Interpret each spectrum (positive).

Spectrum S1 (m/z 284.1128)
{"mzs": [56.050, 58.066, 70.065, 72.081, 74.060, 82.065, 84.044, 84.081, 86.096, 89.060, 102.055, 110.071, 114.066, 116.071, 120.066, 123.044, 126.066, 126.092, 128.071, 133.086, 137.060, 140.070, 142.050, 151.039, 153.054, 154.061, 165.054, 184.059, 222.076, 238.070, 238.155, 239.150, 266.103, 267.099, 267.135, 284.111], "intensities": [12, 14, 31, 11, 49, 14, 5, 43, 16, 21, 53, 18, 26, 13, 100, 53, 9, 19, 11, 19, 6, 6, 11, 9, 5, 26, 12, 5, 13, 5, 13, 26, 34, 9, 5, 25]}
Ion formula C13H18NO6+; adduct and structure open. Class: Carboxylic acids and derivatives. Estimated probability 0.99. Eluted at 1.0 min.
Peak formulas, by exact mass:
- 56.050 = C3H6N+
- 58.066 = C3H8N+
- 70.065 = C4H8N+
- 72.081 = C4H10N+
- 74.060 = C3H8NO+
- 82.065 = C5H8N+
- 84.044 = C4H6NO+
- 84.081 = C5H10N+
- 86.096 = C5H12N+ loss of C8H6O6
- 89.060 = C4H9O2+ loss of C9H9NO4
- 102.055 = C4H8NO2+ loss of C9H10O4
- 116.071 = C5H10NO2+ loss of C8H8O4
- 120.066 = C4H10NO3+ loss of C9H8O3
- 123.044 = C7H7O2+ loss of C6H11NO4
- 126.092 = C7H12NO+ loss of C6H6O5
- 128.071 = C6H10NO2+ loss of C7H8O4
- 137.060 = C8H9O2+ loss of C5H9NO4
- 140.070 = C7H10NO2+ loss of C6H8O4
- 142.050 = C6H8NO3+ loss of C7H10O3
- 151.039 = C8H7O3+ loss of C5H11NO3
- 153.054 = C8H9O3+ loss of C5H9NO3
- 165.054 = C9H9O3+ loss of C4H9NO3
- 222.076 = C11H12NO4+ loss of C2H6O2
- 238.070 = C11H12NO5+ loss of C2H6O
- 266.103 = C13H16NO5+ loss of H2O
- 284.111 = C13H18NO6+ precursor

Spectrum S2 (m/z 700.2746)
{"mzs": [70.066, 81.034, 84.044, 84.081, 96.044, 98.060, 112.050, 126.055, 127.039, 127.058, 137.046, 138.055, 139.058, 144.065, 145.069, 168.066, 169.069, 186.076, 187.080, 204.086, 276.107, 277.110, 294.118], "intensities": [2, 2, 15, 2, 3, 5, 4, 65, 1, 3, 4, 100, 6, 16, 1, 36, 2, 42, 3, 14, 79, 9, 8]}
Ion formula C27H46N3O18+; adduct and structure open. Class: Organooxygen compounds. Estimated probability 1.00. Eluted at 0.4 min.
Peak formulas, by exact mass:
- 84.044 = C4H6NO+
- 98.060 = C5H8NO+
- 126.055 = C6H8NO2+
- 138.055 = C7H8NO2+
- 144.065 = C6H10NO3+
- 168.066 = C8H10NO3+
- 186.076 = C8H12NO4+
- 204.086 = C8H14NO5+
- 276.107 = C11H18NO7+
- 294.118 = C11H20NO8+

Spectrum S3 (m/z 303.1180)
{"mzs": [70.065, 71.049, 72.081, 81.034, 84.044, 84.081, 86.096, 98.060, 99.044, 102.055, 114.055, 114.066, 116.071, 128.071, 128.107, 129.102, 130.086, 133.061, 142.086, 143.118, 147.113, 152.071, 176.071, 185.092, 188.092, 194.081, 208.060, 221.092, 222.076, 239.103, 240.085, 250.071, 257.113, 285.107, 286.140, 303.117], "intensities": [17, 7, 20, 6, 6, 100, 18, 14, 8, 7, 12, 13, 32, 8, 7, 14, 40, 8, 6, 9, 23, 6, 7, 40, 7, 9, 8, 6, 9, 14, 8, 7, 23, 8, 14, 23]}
Ion C12H19N2O7+; neutral C12H18N2O7, RDBE 5; structure open. Eluted at 0.4 min.
Peak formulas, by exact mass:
- 70.065 = C4H8N+
- 71.049 = C4H7O+
- 72.081 = C4H10N+
- 81.034 = C5H5O+
- 84.044 = C4H6NO+
- 84.081 = C5H10N+
- 86.096 = C5H12N+
- 98.060 = C5H8NO+
- 99.044 = C5H7O2+
- 102.055 = C4H8NO2+
- 114.055 = C5H8NO2+ loss of C7H11NO5
- 116.071 = C5H10NO2+ loss of C7H9NO5
- 128.071 = C6H10NO2+ loss of C6H9NO5
- 128.107 = C7H14NO+ loss of C5H5NO6
- 129.102 = C6H13N2O+ loss of C6H6O6
- 130.086 = C6H12NO2+ loss of C6H7NO5
- 133.061 = C4H9N2O3+ loss of C8H10O4
- 142.086 = C7H12NO2+ loss of C5H7NO5
- 143.118 = C7H15N2O+ loss of C5H4O6
- 147.113 = C6H15N2O2+ loss of C6H4O5
- 152.071 = C8H10NO2+ loss of C4H9NO5
- 176.071 = C10H10NO2+ loss of C2H9NO5
- 185.092 = C8H13N2O3+ loss of C4H6O4
- 188.092 = C8H14NO4+ loss of C4H5NO3
- 194.081 = C10H12NO3+ loss of C2H7NO4
- 208.060 = C10H10NO4+ loss of C2H9NO3
- 221.092 = C11H13N2O3+ loss of CH6O4
- 222.076 = C11H12NO4+ loss of CH7NO3
- 239.103 = C11H15N2O4+ loss of CH2O2 + H2O
- 240.085 = C11H14NO5+ loss of CH5NO2
- 250.071 = C12H12NO5+ loss of 2 H2O + NH3
- 257.113 = C11H17N2O5+ loss of CH2O2
- 285.107 = C12H17N2O6+ loss of H2O
- 303.117 = C12H19N2O7+ precursor

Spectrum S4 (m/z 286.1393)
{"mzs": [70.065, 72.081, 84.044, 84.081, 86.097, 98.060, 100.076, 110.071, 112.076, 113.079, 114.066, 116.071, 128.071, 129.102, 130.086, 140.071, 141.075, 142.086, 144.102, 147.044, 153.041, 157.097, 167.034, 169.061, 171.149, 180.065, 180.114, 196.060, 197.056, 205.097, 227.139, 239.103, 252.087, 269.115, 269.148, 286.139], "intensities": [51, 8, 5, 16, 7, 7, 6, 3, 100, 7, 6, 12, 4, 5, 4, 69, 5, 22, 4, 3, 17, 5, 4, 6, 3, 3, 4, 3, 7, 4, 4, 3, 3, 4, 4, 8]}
Ion formula C12H20N3O5+; adduct and structure open. Class: Carboxylic acids and derivatives. Estimated probability 1.00. Eluted at 0.5 min.
Peak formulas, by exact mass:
- 70.065 = C4H8N+
- 72.081 = C4H10N+
- 84.044 = C4H6NO+
- 84.081 = C5H10N+
- 86.097 = C5H12N+
- 98.060 = C5H8NO+ loss of C7H12N2O4
- 100.076 = C5H10NO+ loss of C7H10N2O4
- 112.076 = C6H10NO+ loss of C6H10N2O4
- 114.066 = C4H8N3O+ loss of C8H12O4
- 116.071 = C5H10NO2+ loss of C7H10N2O3
- 128.071 = C6H10NO2+ loss of C6H10N2O3
- 129.102 = C6H13N2O+ loss of C6H7NO4
- 140.071 = C7H10NO2+ loss of C5H10N2O3
- 142.086 = C7H12NO2+ loss of C5H8N2O3
- 144.102 = C7H14NO2+ loss of C5H6N2O3
- 153.041 = C7H7NO3+•
- 157.097 = C7H13N2O2+ loss of C5H7NO3
- 169.061 = C7H9N2O3+ loss of C5H11NO2
- 180.114 = C9H14N3O+ loss of C3H6O4
- 197.056 = C8H9N2O4+ loss of C4H11NO
- 269.115 = C12H17N2O5+ loss of NH3
- 286.139 = C12H20N3O5+ precursor

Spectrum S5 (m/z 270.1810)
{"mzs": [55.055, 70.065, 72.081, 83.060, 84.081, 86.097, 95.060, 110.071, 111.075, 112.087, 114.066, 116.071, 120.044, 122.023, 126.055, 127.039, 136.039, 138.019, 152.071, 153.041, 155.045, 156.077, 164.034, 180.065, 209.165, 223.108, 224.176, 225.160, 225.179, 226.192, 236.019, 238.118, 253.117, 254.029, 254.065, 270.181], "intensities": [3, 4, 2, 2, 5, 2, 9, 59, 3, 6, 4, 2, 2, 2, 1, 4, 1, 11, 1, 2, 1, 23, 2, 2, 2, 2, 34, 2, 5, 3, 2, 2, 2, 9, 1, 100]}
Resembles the [M+H]+ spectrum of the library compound (CCCCCCCCC(=O)NC(Cc1c[nH]cn1)C(=O)O, m/z 296.1969); the precursor differs by -C2H2. (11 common, 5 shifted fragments) Likely C13H23N3O3, observed as [M+H]+. The scaffold is a hypothesis. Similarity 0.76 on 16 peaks. Eluted at 0.6 min.
Peak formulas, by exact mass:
- 55.055 = C4H7+
- 70.065 = C4H8N+
- 72.081 = C4H10N+ loss of C9H14N2O3
- 83.060 = C4H7N2+ loss of C9H17NO3
- 84.081 = C5H10N+ loss of C8H14N2O3
- 86.097 = C5H12N+ loss of C8H12N2O3
- 95.060 = C5H7N2+ loss of C8H17NO3
- 110.071 = C5H8N3+ loss of C8H16O3
- 112.087 = C5H10N3+ loss of C8H14O3
- 116.071 = C5H10NO2+ loss of C8H14N2O
- 156.077 = C6H10N3O2+ loss of C7H14O
- 209.165 = C12H21N2O+ loss of CH3NO2
- 224.176 = C12H22N3O+ loss of CH2O2
- 225.160 = C12H21N2O2+ loss of CH3NO
- 226.192 = C12H24N3O+ loss of CO2
- 270.181 = C13H24N3O3+ precursor

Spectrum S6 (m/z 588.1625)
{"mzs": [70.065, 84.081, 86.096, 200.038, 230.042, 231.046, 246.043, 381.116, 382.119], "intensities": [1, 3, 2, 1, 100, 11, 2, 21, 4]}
Unassigned. Eluted at 0.8 min.

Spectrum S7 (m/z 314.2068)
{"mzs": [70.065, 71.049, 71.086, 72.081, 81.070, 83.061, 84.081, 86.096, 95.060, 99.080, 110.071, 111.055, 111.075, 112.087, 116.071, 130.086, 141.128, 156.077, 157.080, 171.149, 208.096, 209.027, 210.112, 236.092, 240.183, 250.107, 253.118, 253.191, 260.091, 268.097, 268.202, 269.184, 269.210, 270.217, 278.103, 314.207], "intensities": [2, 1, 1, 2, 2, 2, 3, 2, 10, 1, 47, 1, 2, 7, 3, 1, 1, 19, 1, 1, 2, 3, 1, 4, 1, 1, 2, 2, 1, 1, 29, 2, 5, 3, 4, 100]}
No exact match. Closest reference: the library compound, CCCCCCCCC(=O)NC(Cc1c[nH]cn1)C(=O)O ([M+H]+ 296.1969), shifted by +18.0106 (+H2O). (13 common, 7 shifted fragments) That gives C15H28N3O4+. Most simply water added: a hydrated form, or a less dehydrated ion of the same compound, position undetermined. The link is tentative. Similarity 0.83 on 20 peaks. Eluted at 1.1 min.
Peak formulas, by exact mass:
- 70.065 = C4H8N+
- 71.049 = C4H7O+
- 72.081 = C4H10N+
- 81.070 = C6H9+
- 83.061 = C4H7N2+
- 84.081 = C5H10N+
- 86.096 = C5H12N+
- 95.060 = C5H7N2+
- 99.080 = C6H11O+
- 110.071 = C5H8N3+
- 111.055 = C5H7N2O+
- 112.087 = C5H10N3+
- 116.071 = C5H10NO2+ loss of C10H18N2O2
- 141.128 = C9H17O+ loss of C6H11N3O3
- 156.077 = C6H10N3O2+ loss of C9H18O2
- 253.191 = C14H25N2O2+ loss of CH3NO2
- 268.202 = C14H26N3O2+ loss of CH2O2
- 269.184 = C14H25N2O3+ loss of CH3NO
- 270.217 = C14H28N3O2+ loss of CO2
- 314.207 = C15H28N3O4+ precursor

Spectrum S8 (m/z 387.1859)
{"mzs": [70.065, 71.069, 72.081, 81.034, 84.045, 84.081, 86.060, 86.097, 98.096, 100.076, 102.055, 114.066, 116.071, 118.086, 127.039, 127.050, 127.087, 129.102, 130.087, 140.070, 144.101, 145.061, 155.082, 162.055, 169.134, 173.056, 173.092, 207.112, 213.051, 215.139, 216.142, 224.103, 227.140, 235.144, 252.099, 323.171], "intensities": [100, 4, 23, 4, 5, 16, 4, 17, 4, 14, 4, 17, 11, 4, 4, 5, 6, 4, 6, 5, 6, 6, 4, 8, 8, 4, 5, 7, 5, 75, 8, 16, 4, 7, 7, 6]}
C16H27N4O7+; most likely C16H26N4O7 as [M+H]+. No structure assigned. Class: Polypeptides. Estimated probability 0.96. Eluted at 0.7 min.
Possible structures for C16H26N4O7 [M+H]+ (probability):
- 0.19 CC(C)C(NC(=O)C1CCCN1C(=O)CNC(=O)C(N)CC(=O)O)C(=O)O (in silico)
- 0.81 none of these
Peak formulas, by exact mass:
- 70.065 = C4H8N+
- 72.081 = C4H10N+
- 81.034 = C5H5O+
- 84.045 = C4H6NO+
- 84.081 = C5H10N+
- 86.060 = C4H8NO+
- 86.097 = C5H12N+
- 98.096 = C6H12N+
- 100.076 = C5H10NO+
- 102.055 = C4H8NO2+
- 114.066 = C4H8N3O+
- 116.071 = C5H10NO2+
- 118.086 = C5H12NO2+
- 127.050 = C5H7N2O2+
- 127.087 = C6H11N2O+
- 129.102 = C6H13N2O+
- 130.087 = C6H12NO2+
- 140.070 = C7H10NO2+
- 144.101 = C7H14NO2+
- 145.061 = C5H9N2O3+
- 155.082 = C7H11N2O2+
- 162.055 = C9H8NO2+
- 169.134 = C9H17N2O+
- 173.056 = C6H9N2O4+
- 173.092 = C7H13N2O3+
- 207.112 = C11H15N2O2+ loss of C5H12N2O5
- 213.051 = C8H9N2O5+ loss of C8H18N2O2
- 215.139 = C10H19N2O3+ loss of C6H8N2O4
- 224.103 = C10H14N3O3+ loss of C6H13NO4
- 227.140 = C11H19N2O3+ loss of C5H8N2O4
- 235.144 = C13H19N2O2+ loss of C3H8N2O5
- 252.099 = C11H14N3O4+ loss of C5H13NO3
- 323.171 = C15H23N4O4+ loss of CH2O2 + H2O

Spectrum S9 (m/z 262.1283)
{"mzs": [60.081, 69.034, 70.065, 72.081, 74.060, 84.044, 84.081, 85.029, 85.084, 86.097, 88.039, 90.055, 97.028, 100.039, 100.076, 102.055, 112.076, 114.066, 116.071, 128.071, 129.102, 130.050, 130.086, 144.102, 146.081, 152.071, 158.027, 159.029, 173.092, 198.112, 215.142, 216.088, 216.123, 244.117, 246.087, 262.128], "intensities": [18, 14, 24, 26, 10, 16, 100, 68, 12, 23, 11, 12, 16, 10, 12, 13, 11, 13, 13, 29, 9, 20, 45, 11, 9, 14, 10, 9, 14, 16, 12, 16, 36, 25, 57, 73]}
Lipid: CAR 4:1;O2 (C11H19NO6, [M+H]+). Eluted at 0.4 min.
Peak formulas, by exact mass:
- 60.081 = C3H10N+
- 69.034 = C4H5O+ loss of C7H15NO5
- 70.065 = C4H8N+ loss of C7H12O6
- 72.081 = C4H10N+ loss of C7H10O6
- 74.060 = C3H8NO+ loss of C8H12O5
- 84.044 = C4H6NO+ loss of C7H14O5
- 84.081 = C5H10N+ loss of C6H10O6
- 85.029 = C4H5O2+ loss of C7H15NO4
- 86.097 = C5H12N+ loss of C6H8O6
- 88.039 = C3H6NO2+ loss of C8H14O4
- 90.055 = C3H8NO2+ loss of C8H12O4
- 97.028 = C5H5O2+ loss of C6H15NO4
- 100.039 = C4H6NO2+ loss of C7H14O4
- 100.076 = C5H10NO+ loss of C6H10O5
- 102.055 = C4H8NO2+ loss of C7H12O4
- 112.076 = C6H10NO+ loss of C5H10O5
- 116.071 = C5H10NO2+ loss of C6H10O4
- 128.071 = C6H10NO2+ loss of C5H10O4
- 130.050 = C5H8NO3+ loss of C6H12O3
- 130.086 = C6H12NO2+ loss of C5H8O4
- 144.102 = C7H14NO2+ loss of C4H6O4
- 146.081 = C6H12NO3+ loss of C5H8O3
- 152.071 = C8H10NO2+ loss of C3H10O4
- 159.029 = C6H7O5+ loss of C5H13NO
- 198.112 = C10H16NO3+ loss of CH2O2 + H2O
- 216.088 = C9H14NO5+ loss of C2H6O
- 216.123 = C10H18NO4+ loss of CH2O2
- 244.117 = C11H18NO5+ loss of H2O
- 262.128 = C11H20NO6+ precursor

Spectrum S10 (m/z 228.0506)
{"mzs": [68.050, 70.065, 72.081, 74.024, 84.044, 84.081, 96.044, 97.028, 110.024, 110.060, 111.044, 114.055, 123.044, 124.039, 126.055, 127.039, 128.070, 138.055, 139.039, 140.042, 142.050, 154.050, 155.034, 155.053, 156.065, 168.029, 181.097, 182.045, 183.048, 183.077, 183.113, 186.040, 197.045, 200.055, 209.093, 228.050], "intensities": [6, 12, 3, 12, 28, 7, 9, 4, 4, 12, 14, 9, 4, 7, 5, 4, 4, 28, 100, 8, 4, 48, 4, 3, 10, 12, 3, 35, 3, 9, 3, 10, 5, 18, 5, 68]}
Ion formula C9H10NO6+; adduct and structure open. Class: Carboxylic acids and derivatives. Estimated probability 0.99. Eluted at 0.6 min.
Peak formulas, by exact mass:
- 68.050 = C4H6N+ loss of C5H4O6
- 74.024 = C2H4NO2+ loss of C7H6O4
- 84.044 = C4H6NO+ loss of C5H4O5
- 96.044 = C5H6NO+ loss of C4H4O5
- 110.060 = C6H8NO+ loss of C3H2O5
- 111.044 = C6H7O2+ loss of C3H3NO4
- 114.055 = C5H8NO2+ loss of C4H2O4
- 124.039 = C6H6NO2+ loss of C3H4O4
- 126.055 = C6H8NO2+ loss of C3H2O4
- 127.039 = C6H7O3+ loss of C3H3NO3
- 138.055 = C7H8NO2+ loss of C2H2O4
- 139.039 = C7H7O3+ loss of C2H3NO3
- 142.050 = C6H8NO3+ loss of C3H2O3
- 154.050 = C7H8NO3+ loss of C2H2O3
- 156.065 = C7H10NO3+ loss of C2O3
- 168.029 = C7H6NO4+ loss of C2H4O2
- 182.045 = C8H8NO4+ loss of CH2O2
- 186.040 = C7H8NO5+ loss of C2H2O
- 200.055 = C8H10NO5+ loss of CO
- 228.050 = C9H10NO6+ precursor

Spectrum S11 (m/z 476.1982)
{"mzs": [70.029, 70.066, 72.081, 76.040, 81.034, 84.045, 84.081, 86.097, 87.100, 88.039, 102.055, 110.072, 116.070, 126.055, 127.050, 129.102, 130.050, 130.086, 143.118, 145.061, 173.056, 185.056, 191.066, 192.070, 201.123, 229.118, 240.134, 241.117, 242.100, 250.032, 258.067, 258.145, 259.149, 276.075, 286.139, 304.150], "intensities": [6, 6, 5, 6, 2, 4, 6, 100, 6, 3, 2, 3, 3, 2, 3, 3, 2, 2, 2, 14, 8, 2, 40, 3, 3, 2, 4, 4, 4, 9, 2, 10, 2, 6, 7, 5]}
C18H30N5O10+; most likely C18H29N5O10 as [M+H]+. No structure assigned. Estimated probability 0.97. Eluted at 0.6 min.
Peak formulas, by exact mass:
- 70.029 = C3H4NO+
- 70.066 = C4H8N+
- 72.081 = C4H10N+
- 76.040 = C2H6NO2+
- 84.045 = C4H6NO+
- 84.081 = C5H10N+
- 86.097 = C5H12N+
- 145.061 = C5H9N2O3+
- 173.056 = C6H9N2O4+
- 191.066 = C6H11N2O5+
- 250.032 = C6H8N3O8+
- 258.145 = C11H20N3O4+
- 286.139 = C12H20N3O5+ loss of C6H10N2O5
- 304.150 = C12H22N3O6+ loss of C6H8N2O4

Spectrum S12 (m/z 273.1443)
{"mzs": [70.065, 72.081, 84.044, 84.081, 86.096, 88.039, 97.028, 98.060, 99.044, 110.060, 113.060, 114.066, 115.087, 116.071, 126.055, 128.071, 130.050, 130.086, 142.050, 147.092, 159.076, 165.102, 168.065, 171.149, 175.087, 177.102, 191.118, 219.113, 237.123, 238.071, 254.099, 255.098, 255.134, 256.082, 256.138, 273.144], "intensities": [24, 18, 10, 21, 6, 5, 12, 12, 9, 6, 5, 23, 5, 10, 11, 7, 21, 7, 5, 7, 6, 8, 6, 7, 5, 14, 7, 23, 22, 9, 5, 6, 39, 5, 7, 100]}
C12H21N2O5+; most likely C12H20N2O5 as [M+H]+. No structure assigned. Class: Diazines. Estimated probability 0.96. Eluted at 0.4 min.
Peak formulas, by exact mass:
- 70.065 = C4H8N+
- 72.081 = C4H10N+
- 84.044 = C4H6NO+ loss of C8H15NO4
- 84.081 = C5H10N+ loss of C7H11NO5
- 86.096 = C5H12N+ loss of C7H9NO5
- 88.039 = C3H6NO2+ loss of C9H15NO3
- 97.028 = C5H5O2+ loss of C7H16N2O3
- 98.060 = C5H8NO+ loss of C7H13NO4
- 99.044 = C5H7O2+ loss of C7H14N2O3
- 110.060 = C6H8NO+ loss of C6H13NO4
- 113.060 = C6H9O2+ loss of C6H12N2O3
- 115.087 = C5H11N2O+ loss of C7H10O4
- 116.071 = C5H10NO2+ loss of C7H11NO3
- 126.055 = C6H8NO2+ loss of C6H13NO3
- 128.071 = C6H10NO2+ loss of C6H11NO3
- 130.050 = C5H8NO3+ loss of C7H13NO2
- 130.086 = C6H12NO2+ loss of C6H9NO3
- 142.050 = C6H8NO3+ loss of C6H13NO2
- 147.092 = C9H11N2+ loss of C3H10O5
- 159.076 = C6H11N2O3+ loss of C6H10O2
- 165.102 = C9H13N2O+ loss of C3H8O4
- 168.065 = C8H10NO3+ loss of C4H11NO2
- 171.149 = C9H19N2O+ loss of C3H2O4
- 175.087 = C10H11N2O+ loss of C2H10O4
- 177.102 = C10H13N2O+ loss of C2H8O4
- 191.118 = C11H15N2O+ loss of CH6O4
- 219.113 = C12H15N2O2+ loss of 3 H2O
- 237.123 = C12H17N2O3+ loss of 2 H2O
- 255.134 = C12H19N2O4+ loss of H2O
- 273.144 = C12H21N2O5+ precursor

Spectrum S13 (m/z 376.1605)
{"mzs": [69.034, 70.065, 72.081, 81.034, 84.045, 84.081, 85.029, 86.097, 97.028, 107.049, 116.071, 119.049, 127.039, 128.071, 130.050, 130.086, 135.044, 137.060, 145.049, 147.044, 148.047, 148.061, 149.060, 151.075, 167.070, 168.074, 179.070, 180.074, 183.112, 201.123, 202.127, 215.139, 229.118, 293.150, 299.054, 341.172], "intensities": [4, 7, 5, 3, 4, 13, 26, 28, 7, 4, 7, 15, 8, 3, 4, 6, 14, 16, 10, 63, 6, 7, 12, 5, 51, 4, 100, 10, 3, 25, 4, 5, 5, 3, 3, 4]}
Ion formula C16H26NO9+; adduct and structure open. Estimated probability 0.95. Eluted at 0.7 min.
Peak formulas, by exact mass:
- 69.034 = C4H5O+
- 85.029 = C4H5O2+
- 97.028 = C5H5O2+
- 119.049 = C8H7O+
- 127.039 = C6H7O3+
- 135.044 = C8H7O2+
- 137.060 = C8H9O2+
- 145.049 = C6H9O4+
- 147.044 = C9H7O2+
- 149.060 = C9H9O2+
- 151.075 = C9H11O2+
- 167.070 = C9H11O3+
- 179.070 = C10H11O3+ loss of C6H15NO6

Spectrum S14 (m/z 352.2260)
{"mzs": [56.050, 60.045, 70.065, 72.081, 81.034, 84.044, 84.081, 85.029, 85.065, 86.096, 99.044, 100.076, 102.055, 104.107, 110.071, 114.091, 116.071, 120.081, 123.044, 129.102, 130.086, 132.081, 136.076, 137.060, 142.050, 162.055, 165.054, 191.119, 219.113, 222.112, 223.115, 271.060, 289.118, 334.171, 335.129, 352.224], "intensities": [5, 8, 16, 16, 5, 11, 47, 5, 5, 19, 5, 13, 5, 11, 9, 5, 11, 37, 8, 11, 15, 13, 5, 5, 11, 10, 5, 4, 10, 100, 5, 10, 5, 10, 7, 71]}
C18H30N3O4+; most likely C18H29N3O4 as [M+H]+. No structure assigned. Estimated probability 0.91. Eluted at 0.9 min.
Possible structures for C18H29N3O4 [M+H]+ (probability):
- 0.15 CC(=O)NCCCCNCCCNC(=O)CCc1ccc(O)c(O)c1 (in silico)
- 0.06 CC(=O)NCCCNCCCCNC(=O)CCc1ccc(O)c(O)c1 (in silico)
- 0.79 none of these
Peak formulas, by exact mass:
- 56.050 = C3H6N+
- 60.045 = C2H6NO+
- 70.065 = C4H8N+
- 72.081 = C4H10N+
- 81.034 = C5H5O+
- 84.044 = C4H6NO+
- 84.081 = C5H10N+
- 85.029 = C4H5O2+
- 85.065 = C5H9O+
- 86.096 = C5H12N+
- 99.044 = C5H7O2+
- 100.076 = C5H10NO+
- 102.055 = C4H8NO2+
- 104.107 = C5H14NO+
- 110.071 = C5H8N3+
- 114.091 = C6H12NO+
- 116.071 = C5H10NO2+
- 120.081 = C8H10N+
- 123.044 = C7H7O2+
- 129.102 = C6H13N2O+
- 130.086 = C6H12NO2+
- 132.081 = C9H10N+
- 136.076 = C8H10NO+
- 137.060 = C8H9O2+
- 142.050 = C6H8NO3+
- 162.055 = C9H8NO2+ loss of C9H22N2O2
- 165.054 = C9H9O3+ loss of C9H21N3O
- 191.119 = C11H15N2O+ loss of C7H15NO3
- 219.113 = C12H15N2O2+ loss of C6H15NO2
- 222.112 = C12H16NO3+ loss of C6H14N2O
- 352.224 = C18H30N3O4+ precursor

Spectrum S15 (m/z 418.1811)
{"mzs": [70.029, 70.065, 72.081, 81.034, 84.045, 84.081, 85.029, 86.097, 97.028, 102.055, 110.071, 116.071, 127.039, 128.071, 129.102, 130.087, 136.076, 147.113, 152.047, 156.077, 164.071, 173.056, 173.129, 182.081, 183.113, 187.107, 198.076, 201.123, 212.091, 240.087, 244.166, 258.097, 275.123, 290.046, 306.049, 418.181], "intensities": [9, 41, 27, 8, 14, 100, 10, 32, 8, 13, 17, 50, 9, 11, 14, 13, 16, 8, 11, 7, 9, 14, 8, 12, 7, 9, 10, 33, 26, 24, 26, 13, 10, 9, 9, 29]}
C17H28N3O9+; most likely C17H27N3O9 as [M+H]+. No structure assigned. Estimated probability 0.93. Eluted at 0.5 min.
Peak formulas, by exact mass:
- 70.029 = C3H4NO+
- 70.065 = C4H8N+
- 72.081 = C4H10N+
- 81.034 = C5H5O+
- 84.045 = C4H6NO+
- 84.081 = C5H10N+
- 85.029 = C4H5O2+
- 86.097 = C5H12N+
- 97.028 = C5H5O2+
- 102.055 = C4H8NO2+
- 110.071 = C5H8N3+
- 116.071 = C5H10NO2+
- 127.039 = C6H7O3+
- 128.071 = C6H10NO2+
- 129.102 = C6H13N2O+
- 130.087 = C6H12NO2+
- 136.076 = C8H10NO+
- 147.113 = C6H15N2O2+
- 152.047 = C8H8O3+•
- 156.077 = C6H10N3O2+
- 164.071 = C9H10NO2+
- 173.056 = C6H9N2O4+
- 173.129 = C8H17N2O2+
- 182.081 = C9H12NO3+
- 183.113 = C9H15N2O2+
- 187.107 = C8H15N2O3+
- 198.076 = C9H12NO4+
- 201.123 = C9H17N2O3+
- 212.091 = C10H14NO4+
- 240.087 = C11H14NO5+ loss of C6H14N2O4
- 244.166 = C11H22N3O3+ loss of C6H6O6
- 258.097 = C11H16NO6+ loss of C6H12N2O3
- 275.123 = C11H19N2O6+ loss of C6H9NO3
- 418.181 = C17H28N3O9+ precursor

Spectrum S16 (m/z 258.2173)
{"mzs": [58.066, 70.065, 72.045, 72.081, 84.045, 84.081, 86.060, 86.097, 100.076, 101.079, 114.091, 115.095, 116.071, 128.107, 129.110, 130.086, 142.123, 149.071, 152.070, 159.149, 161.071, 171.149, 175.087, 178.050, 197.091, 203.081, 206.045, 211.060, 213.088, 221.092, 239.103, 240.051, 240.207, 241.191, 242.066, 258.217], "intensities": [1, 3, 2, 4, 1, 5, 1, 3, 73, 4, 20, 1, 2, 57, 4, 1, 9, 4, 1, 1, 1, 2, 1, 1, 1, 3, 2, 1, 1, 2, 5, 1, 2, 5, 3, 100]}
C13H28N3O2+; most likely C13H27N3O2 as [M+H]+. No structure assigned. Estimated probability 0.85. Eluted at 0.6 min.
Possible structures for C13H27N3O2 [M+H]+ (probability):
- 0.12 CCCC(=O)NCCCCNCCCNC(C)=O (in silico)
- 0.07 CCCC(=O)NCCCNCCCCNC(C)=O (in silico)
- 0.81 none of these
Peak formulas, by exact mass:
- 72.081 = C4H10N+ loss of C9H18N2O2
- 84.081 = C5H10N+ loss of C8H18N2O2
- 100.076 = C5H10NO+ loss of C8H18N2O
- 114.091 = C6H12NO+ loss of C7H16N2O
- 128.107 = C7H14NO+ loss of C6H14N2O
- 142.123 = C8H16NO+ loss of C5H12N2O
- 241.191 = C13H25N2O2+ loss of NH3
- 258.217 = C13H28N3O2+ precursor

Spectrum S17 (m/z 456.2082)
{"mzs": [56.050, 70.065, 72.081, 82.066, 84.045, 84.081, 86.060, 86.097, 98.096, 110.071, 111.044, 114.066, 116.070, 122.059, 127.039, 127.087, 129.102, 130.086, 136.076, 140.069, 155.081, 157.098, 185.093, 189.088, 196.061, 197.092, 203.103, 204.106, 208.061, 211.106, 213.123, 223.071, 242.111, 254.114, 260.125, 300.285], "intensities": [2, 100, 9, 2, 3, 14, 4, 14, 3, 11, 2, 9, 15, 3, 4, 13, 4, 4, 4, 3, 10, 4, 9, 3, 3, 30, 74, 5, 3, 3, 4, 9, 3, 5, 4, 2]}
C19H30N5O8+; most likely C19H29N5O8 as [M+H]+. No structure assigned. Class: Polypeptides. Estimated probability 0.96. Eluted at 1.0 min.
Possible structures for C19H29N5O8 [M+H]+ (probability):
- 0.13 CC(=O)NCC(=O)N1CCCC1C(=O)NCC(=O)N1CCCC1C(=O)NC(CO)C(=O)O (in silico)
- 0.87 none of these
Peak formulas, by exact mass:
- 70.065 = C4H8N+
- 72.081 = C4H10N+
- 84.081 = C5H10N+
- 86.097 = C5H12N+
- 110.071 = C5H8N3+
- 114.066 = C4H8N3O+
- 116.070 = C5H10NO2+
- 127.087 = C6H11N2O+
- 155.081 = C7H11N2O2+
- 157.098 = C7H13N2O2+
- 185.093 = C8H13N2O3+
- 197.092 = C9H13N2O3+
- 203.103 = C8H15N2O4+
- 213.123 = C10H17N2O3+
- 223.071 = C10H11N2O4+
- 254.114 = C11H16N3O4+
- 260.125 = C10H18N3O5+ loss of C9H12N2O3

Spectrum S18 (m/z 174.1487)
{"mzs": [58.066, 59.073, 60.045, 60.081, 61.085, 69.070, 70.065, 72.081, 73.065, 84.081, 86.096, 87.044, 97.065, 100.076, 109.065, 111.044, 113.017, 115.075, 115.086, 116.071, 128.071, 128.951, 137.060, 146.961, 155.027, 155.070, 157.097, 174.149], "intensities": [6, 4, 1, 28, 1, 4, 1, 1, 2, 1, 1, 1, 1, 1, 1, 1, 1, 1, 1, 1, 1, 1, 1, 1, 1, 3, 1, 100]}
Level 3: related to the [M+H]+ ion of Valine betaine, CC(C)C(C(=O)[O-])[N+](C)(C)C, with +CH2 (+14.0157 Da). (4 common, 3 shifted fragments) That gives C9H19NO2 ([M+H]+). Likely change: one more CH2 (methylated form or homolog). The scaffold is a hypothesis. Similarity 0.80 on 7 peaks. Eluted at 0.4 min.
Peak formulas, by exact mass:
- 58.066 = C3H8N+ loss of C6H12O2
- 60.081 = C3H10N+ loss of C6H10O2
- 69.070 = C5H9+ loss of C4H11NO2
- 72.081 = C4H10N+ loss of C5H10O2
- 73.065 = C4H9O+ loss of C5H11NO
- 86.096 = C5H12N+ loss of C4H8O2
- 115.075 = C6H11O2+ loss of C3H9N
- 174.149 = C9H20NO2+ precursor

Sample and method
Source: Mus musculus
Acquired on: Q Exactive
Study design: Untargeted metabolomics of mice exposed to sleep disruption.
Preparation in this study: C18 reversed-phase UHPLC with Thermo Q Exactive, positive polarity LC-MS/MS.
Treatment: sleep disruption (group not specified)
Strain: C57BL/6N
Method: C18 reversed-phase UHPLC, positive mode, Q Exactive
Dataset: ONR MouseStudy
